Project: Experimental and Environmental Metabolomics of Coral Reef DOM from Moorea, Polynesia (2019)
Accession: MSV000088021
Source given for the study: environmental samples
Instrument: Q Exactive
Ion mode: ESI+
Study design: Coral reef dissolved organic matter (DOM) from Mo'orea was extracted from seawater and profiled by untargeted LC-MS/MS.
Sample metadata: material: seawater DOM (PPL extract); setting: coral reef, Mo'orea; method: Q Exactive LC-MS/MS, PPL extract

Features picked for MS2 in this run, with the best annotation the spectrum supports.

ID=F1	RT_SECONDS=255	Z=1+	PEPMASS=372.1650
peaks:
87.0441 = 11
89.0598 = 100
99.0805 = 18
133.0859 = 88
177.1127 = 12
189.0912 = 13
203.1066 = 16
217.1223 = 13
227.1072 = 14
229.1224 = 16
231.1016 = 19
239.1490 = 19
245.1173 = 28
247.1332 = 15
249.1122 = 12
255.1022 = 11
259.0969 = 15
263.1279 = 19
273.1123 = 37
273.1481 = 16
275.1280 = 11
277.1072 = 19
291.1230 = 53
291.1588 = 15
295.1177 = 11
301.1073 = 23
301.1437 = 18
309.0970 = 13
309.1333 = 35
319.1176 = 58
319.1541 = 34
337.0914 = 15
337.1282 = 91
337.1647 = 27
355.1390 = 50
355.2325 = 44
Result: C17H26NO8+; most likely C17H22O8 as [M+NH4]+. No structure assigned.
Peak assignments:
  355.1390 C17H23O8+ (NH3 lost)
  337.1282 C17H21O7+ (H2O + NH3 lost)
  319.1176 C17H19O6+ (2 H2O + NH3 lost)
  309.1333 C16H21O6+ (CH5NO2 lost)
  309.0970 C15H17O7+ (C2H9NO lost)
  301.1073 C17H17O5+ (H9NO3 lost)
  295.1177 C15H19O6+ (C2H7NO2 lost)
  291.1230 C16H19O5+ (CH7NO3 lost)
  277.1072 C15H17O5+ (C2H9NO3 lost)
  275.1280 C16H19O4+ (CH7NO4 lost)
  273.1123 C16H17O4+ (CH9NO4 lost)
  263.1279 C15H19O4+ (C2H7NO4 lost)
  259.0969 C15H15O4+ (C2H11NO4 lost)
  255.1022 C16H15O3+ (CH11NO5 lost)
  249.1122 C14H17O4+ (C3H9NO4 lost)
  247.1332 C15H19O3+ (C2H7NO5 lost)
  245.1173 C15H17O3+ (C2H9NO5 lost)
  231.1016 C14H15O3+ (C3H11NO5 lost)
  229.1224 C15H17O2+ (C2H9NO6 lost)
  227.1072 C15H15O2+ (C2H11NO6 lost)
  217.1223 C14H17O2+ (C3H9NO6 lost)
  203.1066 C13H15O2+ (C4H11NO6 lost)
  189.0912 C12H13O2+ (C5H13NO6 lost)
  177.1127 C8H17O4+ (C9H9NO4 lost)
  133.0859 C6H13O3+
  99.0805 C6H11O+
  89.0598 C4H9O2+
  87.0441 C4H7O2+

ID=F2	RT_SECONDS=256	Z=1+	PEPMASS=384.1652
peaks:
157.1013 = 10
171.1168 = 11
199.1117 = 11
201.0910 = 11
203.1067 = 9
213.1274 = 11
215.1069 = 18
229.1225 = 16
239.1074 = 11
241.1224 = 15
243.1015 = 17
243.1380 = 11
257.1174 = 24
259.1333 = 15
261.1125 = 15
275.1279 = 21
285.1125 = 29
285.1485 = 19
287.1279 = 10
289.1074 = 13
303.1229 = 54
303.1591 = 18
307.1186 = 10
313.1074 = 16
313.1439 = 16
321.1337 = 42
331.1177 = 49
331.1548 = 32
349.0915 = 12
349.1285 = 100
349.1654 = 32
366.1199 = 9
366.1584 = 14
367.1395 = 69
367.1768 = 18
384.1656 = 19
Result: The ion is C18H26NO8+.
Peak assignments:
  384.1656 C18H26NO8+ precursor
  367.1395 C18H23O8+ (NH3 lost)
  349.1285 C18H21O7+ (H2O + NH3 lost)
  331.1177 C18H19O6+ (2 H2O + NH3 lost)
  321.1337 C17H21O6+ (CH5NO2 lost)
  313.1074 C18H17O5+ (H9NO3 lost)
  307.1186 C16H19O6+ (C2H7NO2 lost)
  303.1229 C17H19O5+ (CH7NO3 lost)
  289.1074 C16H17O5+ (C2H9NO3 lost)
  287.1279 C17H19O4+ (CH7NO4 lost)
  285.1125 C17H17O4+ (CH9NO4 lost)
  275.1279 C16H19O4+ (C2H7NO4 lost)
  261.1125 C15H17O4+ (C3H9NO4 lost)
  259.1333 C16H19O3+ (C2H7NO5 lost)
  257.1174 C16H17O3+ (C2H9NO5 lost)
  243.1380 C16H19O2+ (C2H7NO6 lost)
  243.1015 C15H15O3+ (C3H11NO5 lost)
  241.1224 C16H17O2+ (C2H9NO6 lost)
  239.1074 C16H15O2+ (C2H11NO6 lost)
  229.1225 C15H17O2+ (C3H9NO6 lost)
  215.1069 C14H15O2+ (C4H11NO6 lost)
  213.1274 C15H17O+ (C3H9NO7 lost)
  203.1067 C13H15O2+ (C5H11NO6 lost)
  201.0910 C13H13O2+ (C5H13NO6 lost)
  199.1117 C14H15O+ (C4H11NO7 lost)
  171.1168 C13H15+
  157.1013 C12H13+

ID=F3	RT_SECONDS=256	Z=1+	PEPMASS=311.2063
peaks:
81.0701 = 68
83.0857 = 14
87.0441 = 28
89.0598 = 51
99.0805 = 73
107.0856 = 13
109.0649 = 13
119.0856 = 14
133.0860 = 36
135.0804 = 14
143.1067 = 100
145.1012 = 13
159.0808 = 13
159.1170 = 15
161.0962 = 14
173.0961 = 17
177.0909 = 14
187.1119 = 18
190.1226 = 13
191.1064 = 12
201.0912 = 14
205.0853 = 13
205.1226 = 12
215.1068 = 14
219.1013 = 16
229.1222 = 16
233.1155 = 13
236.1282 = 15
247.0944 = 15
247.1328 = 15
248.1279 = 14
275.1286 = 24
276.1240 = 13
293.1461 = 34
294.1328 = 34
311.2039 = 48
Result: C14H31O7+; most likely C14H30O7 as [M+H]+. No structure assigned.
Peak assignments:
  311.2039 C14H31O7+ precursor
  161.0962 C11H13O+ (C3H18O6 lost)
  159.1170 C12H15+ (C2H16O7 lost)
  159.0808 C11H11O+ (C3H20O6 lost)
  145.1012 C11H13+ (C3H18O7 lost)
  143.1067 C8H15O2+ (C6H16O5 lost)
  135.0804 C9H11O+ (C5H20O6 lost)
  133.0860 C6H13O3+ (C8H18O4 lost)
  119.0856 C9H11+ (C5H20O7 lost)
  109.0649 C7H9O+
  107.0856 C8H11+
  99.0805 C6H11O+
  89.0598 C4H9O2+
  87.0441 C4H7O2+
  83.0857 C6H11+
  81.0701 C6H9+

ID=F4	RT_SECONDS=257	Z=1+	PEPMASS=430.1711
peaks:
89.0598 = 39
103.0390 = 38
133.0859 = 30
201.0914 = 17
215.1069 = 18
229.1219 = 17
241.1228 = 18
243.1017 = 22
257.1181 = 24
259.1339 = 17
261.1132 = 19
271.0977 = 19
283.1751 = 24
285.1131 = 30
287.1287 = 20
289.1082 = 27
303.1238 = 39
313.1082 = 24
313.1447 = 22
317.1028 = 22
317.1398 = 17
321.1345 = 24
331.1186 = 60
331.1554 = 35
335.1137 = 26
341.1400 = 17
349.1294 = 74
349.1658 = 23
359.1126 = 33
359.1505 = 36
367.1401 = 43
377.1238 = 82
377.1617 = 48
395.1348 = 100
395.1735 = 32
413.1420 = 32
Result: C19H28NO10+; most likely C19H24O10 as [M+NH4]+. No structure assigned.
Peak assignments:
  395.1348 C19H23O9+ (H2O + NH3 lost)
  377.1238 C19H21O8+ (2 H2O + NH3 lost)
  359.1126 C19H19O7+ (H9NO3 lost)
  331.1186 C18H19O6+ (CH9NO4 lost)
  317.1028 C17H17O6+ (C2H11NO4 lost)
  287.1287 C17H19O4+ (C2H9NO6 lost)
  285.1131 C17H17O4+ (C2H11NO6 lost)
  261.1132 C15H17O4+ (C4H11NO6 lost)
  259.1339 C16H19O3+ (C3H9NO7 lost)
  257.1181 C16H17O3+ (C3H11NO7 lost)
  241.1228 C16H17O2+ (C3H11NO8 lost)
  229.1219 C15H17O2+
  215.1069 C14H15O2+
  201.0914 C13H13O2+
  133.0859 C6H13O3+
  103.0390 C4H7O3+
  89.0598 C4H9O2+

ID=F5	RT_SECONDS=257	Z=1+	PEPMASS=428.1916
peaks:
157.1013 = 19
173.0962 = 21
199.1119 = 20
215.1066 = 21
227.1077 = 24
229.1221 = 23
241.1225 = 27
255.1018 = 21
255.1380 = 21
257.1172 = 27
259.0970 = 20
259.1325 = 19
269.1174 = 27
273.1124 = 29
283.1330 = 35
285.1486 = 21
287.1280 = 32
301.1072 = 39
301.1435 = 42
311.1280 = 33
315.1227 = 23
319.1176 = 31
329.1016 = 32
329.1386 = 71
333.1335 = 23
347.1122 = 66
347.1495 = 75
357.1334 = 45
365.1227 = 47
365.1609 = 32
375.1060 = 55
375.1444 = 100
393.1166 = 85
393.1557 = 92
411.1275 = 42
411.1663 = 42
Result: C20H30NO9+; most likely C20H26O9 as [M+NH4]+. No structure assigned.
Peak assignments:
  375.1444 C20H23O7+ (2 H2O + NH3 lost)
  365.1227 C18H21O8+ (C2H9NO lost)
  357.1334 C20H21O6+ (H9NO3 lost)
  347.1495 C19H23O6+ (CH7NO3 lost)
  347.1122 C18H19O7+ (C2H11NO2 lost)
  333.1335 C18H21O6+ (C2H9NO3 lost)
  329.1386 C19H21O5+ (CH9NO4 lost)
  329.1016 C18H17O6+ (C2H13NO3 lost)
  319.1176 C17H19O6+ (C3H11NO3 lost)
  315.1227 C18H19O5+ (C2H11NO4 lost)
  311.1280 C19H19O4+ (CH11NO5 lost)
  301.1435 C18H21O4+ (C2H9NO5 lost)
  301.1072 C17H17O5+ (C3H13NO4 lost)
  287.1280 C17H19O4+ (C3H11NO5 lost)
  285.1486 C18H21O3+ (C2H9NO6 lost)
  283.1330 C18H19O3+ (C2H11NO6 lost)
  269.1174 C17H17O3+ (C3H13NO6 lost)
  259.1325 C16H19O3+ (C4H11NO6 lost)
  255.1380 C17H19O2+ (C3H11NO7 lost)
  229.1221 C15H17O2+ (C5H13NO7 lost)
  227.1077 C15H15O2+
  215.1066 C14H15O2+
  199.1119 C14H15O+
  173.0962 C12H13O+
  157.1013 C12H13+

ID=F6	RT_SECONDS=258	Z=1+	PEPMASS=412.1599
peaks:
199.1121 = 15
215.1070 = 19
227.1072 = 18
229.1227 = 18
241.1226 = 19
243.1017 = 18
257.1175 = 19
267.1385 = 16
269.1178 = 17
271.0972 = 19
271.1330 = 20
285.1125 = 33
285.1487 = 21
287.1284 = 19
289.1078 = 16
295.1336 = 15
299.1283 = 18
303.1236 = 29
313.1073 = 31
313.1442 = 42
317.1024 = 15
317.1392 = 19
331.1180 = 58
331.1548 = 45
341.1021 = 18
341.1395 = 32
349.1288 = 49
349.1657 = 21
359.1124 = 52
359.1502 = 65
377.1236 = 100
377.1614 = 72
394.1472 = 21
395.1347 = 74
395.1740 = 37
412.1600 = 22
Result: C19H26NO9+; most likely C19H22O9 as [M+NH4]+. No structure assigned.
Peak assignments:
  412.1600 C19H26NO9+ precursor
  395.1347 C19H23O9+ (NH3 lost)
  377.1236 C19H21O8+ (H2O + NH3 lost)
  359.1124 C19H19O7+ (2 H2O + NH3 lost)
  349.1288 C18H21O7+ (CH5NO2 lost)
  341.1021 C19H17O6+ (H9NO3 lost)
  331.1180 C18H19O6+ (CH7NO3 lost)
  317.1392 C18H21O5+ (CH5NO4 lost)
  317.1024 C17H17O6+ (C2H9NO3 lost)
  313.1073 C18H17O5+ (CH9NO4 lost)
  303.1236 C17H19O5+ (C2H7NO4 lost)
  299.1283 C18H19O4+ (CH7NO5 lost)
  289.1078 C16H17O5+ (C3H9NO4 lost)
  287.1284 C17H19O4+ (C2H7NO5 lost)
  285.1487 C18H21O3+ (CH5NO6 lost)
  285.1125 C17H17O4+ (C2H9NO5 lost)
  271.1330 C17H19O3+ (C2H7NO6 lost)
  271.0972 C16H15O4+ (C3H11NO5 lost)
  269.1178 C17H17O3+ (C2H9NO6 lost)
  267.1385 C18H19O2+ (CH7NO7 lost)
  257.1175 C16H17O3+ (C3H9NO6 lost)
  243.1017 C15H15O3+ (C4H11NO6 lost)
  241.1226 C16H17O2+ (C3H9NO7 lost)
  229.1227 C15H17O2+ (C4H9NO7 lost)
  227.1072 C15H15O2+ (C4H11NO7 lost)
  215.1070 C14H15O2+ (C5H11NO7 lost)
  199.1121 C14H15O+

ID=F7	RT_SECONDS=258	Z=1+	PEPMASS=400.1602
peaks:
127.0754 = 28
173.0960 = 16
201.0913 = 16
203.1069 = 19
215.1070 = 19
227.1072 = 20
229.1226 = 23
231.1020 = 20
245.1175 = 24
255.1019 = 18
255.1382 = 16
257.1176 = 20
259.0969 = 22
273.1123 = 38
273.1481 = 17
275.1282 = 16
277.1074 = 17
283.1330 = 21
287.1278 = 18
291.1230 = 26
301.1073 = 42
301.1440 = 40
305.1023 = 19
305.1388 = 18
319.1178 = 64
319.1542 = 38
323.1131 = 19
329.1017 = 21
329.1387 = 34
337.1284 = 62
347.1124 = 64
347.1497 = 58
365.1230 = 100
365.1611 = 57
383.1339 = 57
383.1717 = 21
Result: The ion is C18H26NO9+.
Peak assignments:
  383.1339 C18H23O9+ (NH3 lost)
  365.1230 C18H21O8+ (H2O + NH3 lost)
  347.1124 C18H19O7+ (2 H2O + NH3 lost)
  337.1284 C17H21O7+ (CH5NO2 lost)
  329.1017 C18H17O6+ (H9NO3 lost)
  323.1131 C16H19O7+ (C2H7NO2 lost)
  319.1178 C17H19O6+ (CH7NO3 lost)
  305.1388 C17H21O5+ (CH5NO4 lost)
  305.1023 C16H17O6+ (C2H9NO3 lost)
  301.1073 C17H17O5+ (CH9NO4 lost)
  291.1230 C16H19O5+ (C2H7NO4 lost)
  287.1278 C17H19O4+ (CH7NO5 lost)
  277.1074 C15H17O5+ (C3H9NO4 lost)
  275.1282 C16H19O4+ (C2H7NO5 lost)
  273.1481 C17H21O3+ (CH5NO6 lost)
  273.1123 C16H17O4+ (C2H9NO5 lost)
  259.0969 C15H15O4+ (C3H11NO5 lost)
  257.1176 C16H17O3+ (C2H9NO6 lost)
  255.1382 C17H19O2+ (CH7NO7 lost)
  255.1019 C16H15O3+ (C2H11NO6 lost)
  245.1175 C15H17O3+ (C3H9NO6 lost)
  231.1020 C14H15O3+ (C4H11NO6 lost)
  229.1226 C15H17O2+ (C3H9NO7 lost)
  227.1072 C15H15O2+ (C3H11NO7 lost)
  215.1070 C14H15O2+ (C4H11NO7 lost)
  203.1069 C13H15O2+ (C5H11NO7 lost)
  201.0913 C13H13O2+ (C5H13NO7 lost)
  173.0960 C12H13O+
  127.0754 C7H11O2+

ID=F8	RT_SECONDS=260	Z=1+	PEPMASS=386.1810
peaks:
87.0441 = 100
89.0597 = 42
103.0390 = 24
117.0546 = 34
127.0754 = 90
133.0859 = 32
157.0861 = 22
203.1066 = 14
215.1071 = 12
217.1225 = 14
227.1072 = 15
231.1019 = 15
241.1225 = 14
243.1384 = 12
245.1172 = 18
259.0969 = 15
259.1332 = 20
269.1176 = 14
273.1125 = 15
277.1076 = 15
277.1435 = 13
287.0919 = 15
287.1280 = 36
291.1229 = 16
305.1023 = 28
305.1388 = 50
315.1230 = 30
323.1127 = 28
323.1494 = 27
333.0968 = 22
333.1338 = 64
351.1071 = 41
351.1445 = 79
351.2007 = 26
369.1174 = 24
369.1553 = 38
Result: C18H28NO8+; most likely C18H24O8 as [M+NH4]+. No structure assigned.
Peak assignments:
  369.1553 C18H25O8+ (NH3 lost)
  351.1445 C18H23O7+ (H2O + NH3 lost)
  333.1338 C18H21O6+ (2 H2O + NH3 lost)
  323.1494 C17H23O6+ (CH5NO2 lost)
  323.1127 C16H19O7+ (C2H9NO lost)
  315.1230 C18H19O5+ (H9NO3 lost)
  305.1388 C17H21O5+ (CH7NO3 lost)
  305.1023 C16H17O6+ (C2H11NO2 lost)
  291.1229 C16H19O5+ (C2H9NO3 lost)
  287.1280 C17H19O4+ (CH9NO4 lost)
  287.0919 C16H15O5+ (C2H13NO3 lost)
  277.1435 C16H21O4+ (C2H7NO4 lost)
  277.1076 C15H17O5+ (C3H11NO3 lost)
  273.1125 C16H17O4+ (C2H11NO4 lost)
  269.1176 C17H17O3+ (CH11NO5 lost)
  259.1332 C16H19O3+ (C2H9NO5 lost)
  259.0969 C15H15O4+ (C3H13NO4 lost)
  245.1172 C15H17O3+ (C3H11NO5 lost)
  243.1384 C16H19O2+ (C2H9NO6 lost)
  241.1225 C16H17O2+ (C2H11NO6 lost)
  227.1072 C15H15O2+ (C3H13NO6 lost)
  217.1225 C14H17O2+ (C4H11NO6 lost)
  203.1066 C13H15O2+ (C5H13NO6 lost)
  157.0861 C8H13O3+
  133.0859 C6H13O3+
  127.0754 C7H11O2+
  117.0546 C5H9O3+
  103.0390 C4H7O3+
  89.0597 C4H9O2+
  87.0441 C4H7O2+

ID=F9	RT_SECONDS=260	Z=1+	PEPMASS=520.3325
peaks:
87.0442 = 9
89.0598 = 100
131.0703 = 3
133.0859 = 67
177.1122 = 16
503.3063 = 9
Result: undecaethylene glycol, C22H46O12, [M+NH4]+, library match (level 2). SMILES OCCOCCOCCOCCOCCOCCOCCOCCOCCOCCOCCO.
Peak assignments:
  503.3063 C22H47O12+ (NH3 lost)
  177.1122 C8H17O4+
  133.0859 C6H13O3+
  131.0703 C6H11O3+
  89.0598 C4H9O2+
  87.0442 C4H7O2+

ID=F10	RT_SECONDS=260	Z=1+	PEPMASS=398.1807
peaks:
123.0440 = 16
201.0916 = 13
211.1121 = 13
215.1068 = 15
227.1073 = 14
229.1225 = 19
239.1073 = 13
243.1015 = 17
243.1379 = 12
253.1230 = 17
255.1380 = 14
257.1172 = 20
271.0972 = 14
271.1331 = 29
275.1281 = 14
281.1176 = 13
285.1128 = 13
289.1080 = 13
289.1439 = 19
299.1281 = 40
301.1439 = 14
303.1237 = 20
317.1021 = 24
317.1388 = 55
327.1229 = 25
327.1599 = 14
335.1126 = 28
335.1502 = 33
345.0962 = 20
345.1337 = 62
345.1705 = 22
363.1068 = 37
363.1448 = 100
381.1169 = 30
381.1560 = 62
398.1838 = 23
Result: C19H28NO8+; most likely C19H24O8 as [M+NH4]+. No structure assigned.
Peak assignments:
  398.1838 C19H28NO8+ precursor
  363.1448 C19H23O7+ (H2O + NH3 lost)
  345.1337 C19H21O6+ (2 H2O + NH3 lost)
  335.1126 C17H19O7+ (C2H9NO lost)
  327.1229 C19H19O5+ (H9NO3 lost)
  317.1388 C18H21O5+ (CH7NO3 lost)
  317.1021 C17H17O6+ (C2H11NO2 lost)
  303.1237 C17H19O5+ (C2H9NO3 lost)
  301.1439 C18H21O4+ (CH7NO4 lost)
  299.1281 C18H19O4+ (CH9NO4 lost)
  289.1439 C17H21O4+ (C2H7NO4 lost)
  289.1080 C16H17O5+ (C3H11NO3 lost)
  285.1128 C17H17O4+ (C2H11NO4 lost)
  281.1176 C18H17O3+ (CH11NO5 lost)
  275.1281 C16H19O4+ (C3H9NO4 lost)
  271.1331 C17H19O3+ (C2H9NO5 lost)
  271.0972 C16H15O4+ (C3H13NO4 lost)
  257.1172 C16H17O3+ (C3H11NO5 lost)
  255.1380 C17H19O2+ (C2H9NO6 lost)
  253.1230 C17H17O2+ (C2H11NO6 lost)
  243.1379 C16H19O2+ (C3H9NO6 lost)
  239.1073 C16H15O2+ (C3H13NO6 lost)
  229.1225 C15H17O2+ (C4H11NO6 lost)
  215.1068 C14H15O2+ (C5H13NO6 lost)
  211.1121 C15H15O+ (C4H13NO7 lost)
  201.0916 C13H13O2+ (C6H15NO6 lost)
  123.0440 C7H7O2+

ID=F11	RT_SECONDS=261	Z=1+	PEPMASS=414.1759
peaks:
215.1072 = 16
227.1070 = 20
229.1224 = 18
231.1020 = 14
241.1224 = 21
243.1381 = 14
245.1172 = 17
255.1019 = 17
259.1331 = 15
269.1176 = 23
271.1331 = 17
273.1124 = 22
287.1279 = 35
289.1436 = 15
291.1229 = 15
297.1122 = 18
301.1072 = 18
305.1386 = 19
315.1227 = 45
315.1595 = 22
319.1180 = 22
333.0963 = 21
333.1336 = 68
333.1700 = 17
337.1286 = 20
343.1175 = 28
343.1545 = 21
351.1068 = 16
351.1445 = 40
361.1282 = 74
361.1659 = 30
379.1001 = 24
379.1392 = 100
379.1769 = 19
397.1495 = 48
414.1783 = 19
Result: C19H28NO9+; most likely C19H24O9 as [M+NH4]+. No structure assigned.
Peak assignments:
  414.1783 C19H28NO9+ precursor
  397.1495 C19H25O9+ (NH3 lost)
  379.1392 C19H23O8+ (H2O + NH3 lost)
  361.1282 C19H21O7+ (2 H2O + NH3 lost)
  351.1445 C18H23O7+ (CH5NO2 lost)
  351.1068 C17H19O8+ (C2H9NO lost)
  343.1175 C19H19O6+ (H9NO3 lost)
  337.1286 C17H21O7+ (C2H7NO2 lost)
  333.1336 C18H21O6+ (CH7NO3 lost)
  333.0963 C17H17O7+ (C2H11NO2 lost)
  319.1180 C17H19O6+ (C2H9NO3 lost)
  315.1227 C18H19O5+ (CH9NO4 lost)
  305.1386 C17H21O5+ (C2H7NO4 lost)
  301.1072 C17H17O5+ (C2H11NO4 lost)
  297.1122 C18H17O4+ (CH11NO5 lost)
  291.1229 C16H19O5+ (C3H9NO4 lost)
  289.1436 C17H21O4+ (C2H7NO5 lost)
  287.1279 C17H19O4+ (C2H9NO5 lost)
  273.1124 C16H17O4+ (C3H11NO5 lost)
  271.1331 C17H19O3+ (C2H9NO6 lost)
  269.1176 C17H17O3+ (C2H11NO6 lost)
  259.1331 C16H19O3+ (C3H9NO6 lost)
  255.1019 C16H15O3+ (C3H13NO6 lost)
  245.1172 C15H17O3+ (C4H11NO6 lost)
  243.1381 C16H19O2+ (C3H9NO7 lost)
  241.1224 C16H17O2+ (C3H11NO7 lost)
  231.1020 C14H15O3+ (C5H13NO6 lost)
  229.1224 C15H17O2+ (C4H11NO7 lost)
  227.1070 C15H15O2+ (C4H13NO7 lost)
  215.1072 C14H15O2+ (C5H13NO7 lost)

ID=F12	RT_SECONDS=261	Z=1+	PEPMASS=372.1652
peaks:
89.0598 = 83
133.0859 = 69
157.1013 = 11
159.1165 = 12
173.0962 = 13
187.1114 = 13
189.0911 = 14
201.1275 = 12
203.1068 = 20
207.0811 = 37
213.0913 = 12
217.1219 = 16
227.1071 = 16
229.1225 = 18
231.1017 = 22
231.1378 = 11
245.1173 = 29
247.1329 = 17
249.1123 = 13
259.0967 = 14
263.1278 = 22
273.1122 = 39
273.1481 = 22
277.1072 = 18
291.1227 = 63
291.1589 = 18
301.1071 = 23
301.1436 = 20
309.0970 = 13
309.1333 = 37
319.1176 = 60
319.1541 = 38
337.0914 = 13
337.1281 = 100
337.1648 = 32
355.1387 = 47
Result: C17H26NO8+; most likely C17H22O8 as [M+NH4]+. No structure assigned.
Peak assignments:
  355.1387 C17H23O8+ (NH3 lost)
  337.1281 C17H21O7+ (H2O + NH3 lost)
  319.1176 C17H19O6+ (2 H2O + NH3 lost)
  309.1333 C16H21O6+ (CH5NO2 lost)
  309.0970 C15H17O7+ (C2H9NO lost)
  301.1071 C17H17O5+ (H9NO3 lost)
  291.1227 C16H19O5+ (CH7NO3 lost)
  277.1072 C15H17O5+ (C2H9NO3 lost)
  273.1122 C16H17O4+ (CH9NO4 lost)
  263.1278 C15H19O4+ (C2H7NO4 lost)
  259.0967 C15H15O4+ (C2H11NO4 lost)
  249.1123 C14H17O4+ (C3H9NO4 lost)
  247.1329 C15H19O3+ (C2H7NO5 lost)
  245.1173 C15H17O3+ (C2H9NO5 lost)
  231.1378 C15H19O2+ (C2H7NO6 lost)
  231.1017 C14H15O3+ (C3H11NO5 lost)
  229.1225 C15H17O2+ (C2H9NO6 lost)
  227.1071 C15H15O2+ (C2H11NO6 lost)
  217.1219 C14H17O2+ (C3H9NO6 lost)
  213.0913 C14H13O2+ (C3H13NO6 lost)
  207.0811 C15H11O+ (C2H15NO7 lost)
  203.1068 C13H15O2+ (C4H11NO6 lost)
  201.1275 C14H17O+ (C3H9NO7 lost)
  189.0911 C12H13O2+ (C5H13NO6 lost)
  187.1114 C13H15O+ (C4H11NO7 lost)
  173.0962 C12H13O+ (C5H13NO7 lost)
  159.1165 C12H15+
  157.1013 C12H13+
  133.0859 C6H13O3+
  89.0598 C4H9O2+

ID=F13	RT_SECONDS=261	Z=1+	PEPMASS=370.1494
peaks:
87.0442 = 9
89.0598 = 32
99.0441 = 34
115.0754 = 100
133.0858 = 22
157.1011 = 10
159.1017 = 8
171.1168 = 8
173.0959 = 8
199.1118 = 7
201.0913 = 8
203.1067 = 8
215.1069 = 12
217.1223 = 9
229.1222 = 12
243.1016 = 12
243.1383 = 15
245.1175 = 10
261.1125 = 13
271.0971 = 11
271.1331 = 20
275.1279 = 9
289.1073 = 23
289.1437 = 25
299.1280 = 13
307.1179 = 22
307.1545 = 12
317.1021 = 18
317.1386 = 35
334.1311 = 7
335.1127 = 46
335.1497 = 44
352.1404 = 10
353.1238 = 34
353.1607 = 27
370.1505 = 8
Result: C17H24NO8+; most likely C17H20O8 as [M+NH4]+. No structure assigned.
Peak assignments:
  370.1505 C17H24NO8+ precursor
  353.1238 C17H21O8+ (NH3 lost)
  335.1127 C17H19O7+ (H2O + NH3 lost)
  317.1021 C17H17O6+ (2 H2O + NH3 lost)
  307.1179 C16H19O6+ (CH5NO2 lost)
  289.1073 C16H17O5+ (CH7NO3 lost)
  275.1279 C16H19O4+ (CH5NO4 lost)
  271.0971 C16H15O4+ (CH9NO4 lost)
  261.1125 C15H17O4+ (C2H7NO4 lost)
  245.1175 C15H17O3+ (C2H7NO5 lost)
  243.1383 C16H19O2+ (CH5NO6 lost)
  243.1016 C15H15O3+ (C2H9NO5 lost)
  229.1222 C15H17O2+ (C2H7NO6 lost)
  217.1223 C14H17O2+ (C3H7NO6 lost)
  215.1069 C14H15O2+ (C3H9NO6 lost)
  203.1067 C13H15O2+ (C4H9NO6 lost)
  201.0913 C13H13O2+ (C4H11NO6 lost)
  199.1118 C14H15O+ (C3H9NO7 lost)
  173.0959 C12H13O+ (C5H11NO7 lost)
  171.1168 C13H15+ (C4H9NO8 lost)
  159.1017 C8H15O3+
  157.1011 C12H13+
  133.0858 C6H13O3+
  115.0754 C6H11O2+
  99.0441 C5H7O2+
  89.0598 C4H9O2+
  87.0442 C4H7O2+

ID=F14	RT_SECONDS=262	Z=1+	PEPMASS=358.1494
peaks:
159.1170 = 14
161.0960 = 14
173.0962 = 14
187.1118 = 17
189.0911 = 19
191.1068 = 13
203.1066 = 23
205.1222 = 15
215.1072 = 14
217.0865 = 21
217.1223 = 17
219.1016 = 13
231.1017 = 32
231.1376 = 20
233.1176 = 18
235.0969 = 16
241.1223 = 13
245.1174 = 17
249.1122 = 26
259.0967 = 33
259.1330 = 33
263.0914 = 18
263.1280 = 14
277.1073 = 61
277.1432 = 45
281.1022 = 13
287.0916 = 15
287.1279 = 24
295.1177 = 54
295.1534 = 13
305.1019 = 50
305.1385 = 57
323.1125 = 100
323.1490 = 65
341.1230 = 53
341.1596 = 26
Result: C16H24NO8+; most likely C16H20O8 as [M+NH4]+. No structure assigned.
Peak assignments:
  341.1230 C16H21O8+ (NH3 lost)
  323.1125 C16H19O7+ (H2O + NH3 lost)
  305.1019 C16H17O6+ (2 H2O + NH3 lost)
  295.1177 C15H19O6+ (CH5NO2 lost)
  287.0916 C16H15O5+ (H9NO3 lost)
  281.1022 C14H17O6+ (C2H7NO2 lost)
  277.1073 C15H17O5+ (CH7NO3 lost)
  263.1280 C15H19O4+ (CH5NO4 lost)
  263.0914 C14H15O5+ (C2H9NO3 lost)
  259.0967 C15H15O4+ (CH9NO4 lost)
  249.1122 C14H17O4+ (C2H7NO4 lost)
  245.1174 C15H17O3+ (CH7NO5 lost)
  235.0969 C13H15O4+ (C3H9NO4 lost)
  233.1176 C14H17O3+ (C2H7NO5 lost)
  231.1376 C15H19O2+ (CH5NO6 lost)
  231.1017 C14H15O3+ (C2H9NO5 lost)
  219.1016 C13H15O3+ (C3H9NO5 lost)
  217.1223 C14H17O2+ (C2H7NO6 lost)
  217.0865 C13H13O3+ (C3H11NO5 lost)
  215.1072 C14H15O2+ (C2H9NO6 lost)
  205.1222 C13H17O2+ (C3H7NO6 lost)
  203.1066 C13H15O2+ (C3H9NO6 lost)
  191.1068 C12H15O2+ (C4H9NO6 lost)
  189.0911 C12H13O2+ (C4H11NO6 lost)
  187.1118 C13H15O+ (C3H9NO7 lost)
  173.0962 C12H13O+ (C4H11NO7 lost)
  161.0960 C11H13O+ (C5H11NO7 lost)
  159.1170 C12H15+ (C4H9NO8 lost)

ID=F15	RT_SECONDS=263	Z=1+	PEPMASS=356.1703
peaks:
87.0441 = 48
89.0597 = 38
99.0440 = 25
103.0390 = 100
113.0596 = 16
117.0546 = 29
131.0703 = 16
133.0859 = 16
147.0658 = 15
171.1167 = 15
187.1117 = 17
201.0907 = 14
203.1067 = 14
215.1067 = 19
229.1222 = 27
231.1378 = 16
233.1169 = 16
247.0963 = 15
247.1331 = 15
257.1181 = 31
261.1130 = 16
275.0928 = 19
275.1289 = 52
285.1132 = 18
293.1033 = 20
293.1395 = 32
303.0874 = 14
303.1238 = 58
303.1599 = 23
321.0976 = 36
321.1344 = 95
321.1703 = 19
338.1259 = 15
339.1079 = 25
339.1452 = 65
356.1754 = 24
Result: C17H26NO7+; most likely C17H22O7 as [M+NH4]+. No structure assigned.
Peak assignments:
  261.1130 C15H17O4+ (C2H9NO3 lost)
  257.1181 C16H17O3+ (CH9NO4 lost)
  247.1331 C15H19O3+ (C2H7NO4 lost)
  247.0963 C14H15O4+ (C3H11NO3 lost)
  233.1169 C14H17O3+ (C3H9NO4 lost)
  231.1378 C15H19O2+ (C2H7NO5 lost)
  229.1222 C15H17O2+ (C2H9NO5 lost)
  215.1067 C14H15O2+ (C3H11NO5 lost)
  203.1067 C13H15O2+ (C4H11NO5 lost)
  187.1117 C13H15O+ (C4H11NO6 lost)
  171.1167 C13H15+ (C4H11NO7 lost)
  147.0658 C6H11O4+
  133.0859 C6H13O3+
  131.0703 C6H11O3+
  117.0546 C5H9O3+
  113.0596 C6H9O2+
  103.0390 C4H7O3+
  99.0440 C5H7O2+
  89.0597 C4H9O2+
  87.0441 C4H7O2+

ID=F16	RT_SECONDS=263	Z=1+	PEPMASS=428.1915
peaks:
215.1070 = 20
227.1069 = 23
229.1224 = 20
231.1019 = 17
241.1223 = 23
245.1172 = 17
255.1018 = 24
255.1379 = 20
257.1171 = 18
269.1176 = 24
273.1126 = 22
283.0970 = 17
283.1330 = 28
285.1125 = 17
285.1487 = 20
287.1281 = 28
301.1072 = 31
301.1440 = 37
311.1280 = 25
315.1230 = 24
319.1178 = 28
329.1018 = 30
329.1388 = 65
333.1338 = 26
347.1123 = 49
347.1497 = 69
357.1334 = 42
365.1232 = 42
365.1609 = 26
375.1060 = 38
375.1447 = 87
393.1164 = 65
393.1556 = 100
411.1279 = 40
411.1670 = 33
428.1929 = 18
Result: C20H30NO9+; most likely C20H26O9 as [M+NH4]+. No structure assigned.
Peak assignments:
  428.1929 C20H30NO9+ precursor
  393.1556 C20H25O8+ (H2O + NH3 lost)
  375.1447 C20H23O7+ (2 H2O + NH3 lost)
  365.1232 C18H21O8+ (C2H9NO lost)
  357.1334 C20H21O6+ (H9NO3 lost)
  347.1497 C19H23O6+ (CH7NO3 lost)
  347.1123 C18H19O7+ (C2H11NO2 lost)
  333.1338 C18H21O6+ (C2H9NO3 lost)
  329.1388 C19H21O5+ (CH9NO4 lost)
  329.1018 C18H17O6+ (C2H13NO3 lost)
  319.1178 C17H19O6+ (C3H11NO3 lost)
  315.1230 C18H19O5+ (C2H11NO4 lost)
  311.1280 C19H19O4+ (CH11NO5 lost)
  301.1440 C18H21O4+ (C2H9NO5 lost)
  301.1072 C17H17O5+ (C3H13NO4 lost)
  287.1281 C17H19O4+ (C3H11NO5 lost)
  285.1487 C18H21O3+ (C2H9NO6 lost)
  285.1125 C17H17O4+ (C3H13NO5 lost)
  283.1330 C18H19O3+ (C2H11NO6 lost)
  283.0970 C17H15O4+ (C3H15NO5 lost)
  269.1176 C17H17O3+ (C3H13NO6 lost)
  255.1379 C17H19O2+ (C3H11NO7 lost)
  245.1172 C15H17O3+ (C5H13NO6 lost)
  231.1019 C14H15O3+ (C6H15NO6 lost)
  229.1224 C15H17O2+ (C5H13NO7 lost)
  227.1069 C15H15O2+
  215.1070 C14H15O2+

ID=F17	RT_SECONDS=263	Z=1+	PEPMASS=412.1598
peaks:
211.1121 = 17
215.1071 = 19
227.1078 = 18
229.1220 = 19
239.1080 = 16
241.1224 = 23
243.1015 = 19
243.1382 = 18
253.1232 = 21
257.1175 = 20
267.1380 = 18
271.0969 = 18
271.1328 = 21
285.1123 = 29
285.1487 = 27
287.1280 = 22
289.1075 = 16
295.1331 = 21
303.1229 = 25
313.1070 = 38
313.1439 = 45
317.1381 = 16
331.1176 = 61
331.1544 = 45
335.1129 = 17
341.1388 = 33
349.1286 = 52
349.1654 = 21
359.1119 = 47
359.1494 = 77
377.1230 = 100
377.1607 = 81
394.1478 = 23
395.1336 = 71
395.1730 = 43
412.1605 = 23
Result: C19H26NO9+; most likely C19H22O9 as [M+NH4]+. No structure assigned.
Peak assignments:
  412.1605 C19H26NO9+ precursor
  395.1336 C19H23O9+ (NH3 lost)
  377.1230 C19H21O8+ (H2O + NH3 lost)
  359.1119 C19H19O7+ (2 H2O + NH3 lost)
  349.1286 C18H21O7+ (CH5NO2 lost)
  335.1129 C17H19O7+ (C2H7NO2 lost)
  331.1176 C18H19O6+ (CH7NO3 lost)
  317.1381 C18H21O5+ (CH5NO4 lost)
  313.1070 C18H17O5+ (CH9NO4 lost)
  303.1229 C17H19O5+ (C2H7NO4 lost)
  289.1075 C16H17O5+ (C3H9NO4 lost)
  287.1280 C17H19O4+ (C2H7NO5 lost)
  285.1487 C18H21O3+ (CH5NO6 lost)
  285.1123 C17H17O4+ (C2H9NO5 lost)
  271.1328 C17H19O3+ (C2H7NO6 lost)
  271.0969 C16H15O4+ (C3H11NO5 lost)
  267.1380 C18H19O2+ (CH7NO7 lost)
  257.1175 C16H17O3+ (C3H9NO6 lost)
  253.1232 C17H17O2+ (C2H9NO7 lost)
  243.1382 C16H19O2+ (C3H7NO7 lost)
  243.1015 C15H15O3+ (C4H11NO6 lost)
  241.1224 C16H17O2+ (C3H9NO7 lost)
  229.1220 C15H17O2+ (C4H9NO7 lost)
  215.1071 C14H15O2+ (C5H11NO7 lost)
  211.1121 C15H15O+

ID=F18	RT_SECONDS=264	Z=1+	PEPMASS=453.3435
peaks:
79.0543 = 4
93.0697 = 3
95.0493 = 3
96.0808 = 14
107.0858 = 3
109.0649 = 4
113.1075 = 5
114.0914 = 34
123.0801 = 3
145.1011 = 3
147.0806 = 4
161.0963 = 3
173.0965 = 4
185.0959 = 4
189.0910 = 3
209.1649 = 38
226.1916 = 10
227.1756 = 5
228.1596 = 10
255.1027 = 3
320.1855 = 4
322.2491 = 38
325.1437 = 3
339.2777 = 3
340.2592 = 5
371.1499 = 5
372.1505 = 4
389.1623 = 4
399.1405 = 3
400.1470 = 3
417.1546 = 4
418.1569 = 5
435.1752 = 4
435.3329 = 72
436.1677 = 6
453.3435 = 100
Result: The ion is C24H45N4O4+. Class: Lactams.
Peak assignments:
  453.3435 C24H45N4O4+ precursor
  435.3329 C24H43N4O3+ (H2O lost)
  340.2592 C18H34N3O3+ (C6H11NO lost)
  322.2491 C18H32N3O2+ (C6H13NO2 lost)
  228.1596 C12H22NO3+
  227.1756 C12H23N2O2+
  226.1916 C12H24N3O+
  209.1649 C12H21N2O+
  189.0910 C12H13O2+
  185.0959 C13H13O+
  173.0965 C12H13O+
  147.0806 C10H11O+
  123.0801 C8H11O+
  114.0914 C6H12NO+
  113.1075 C6H13N2+
  109.0649 C7H9O+
  107.0858 C8H11+
  96.0808 C6H10N+
  95.0493 C6H7O+
  79.0543 C6H7+
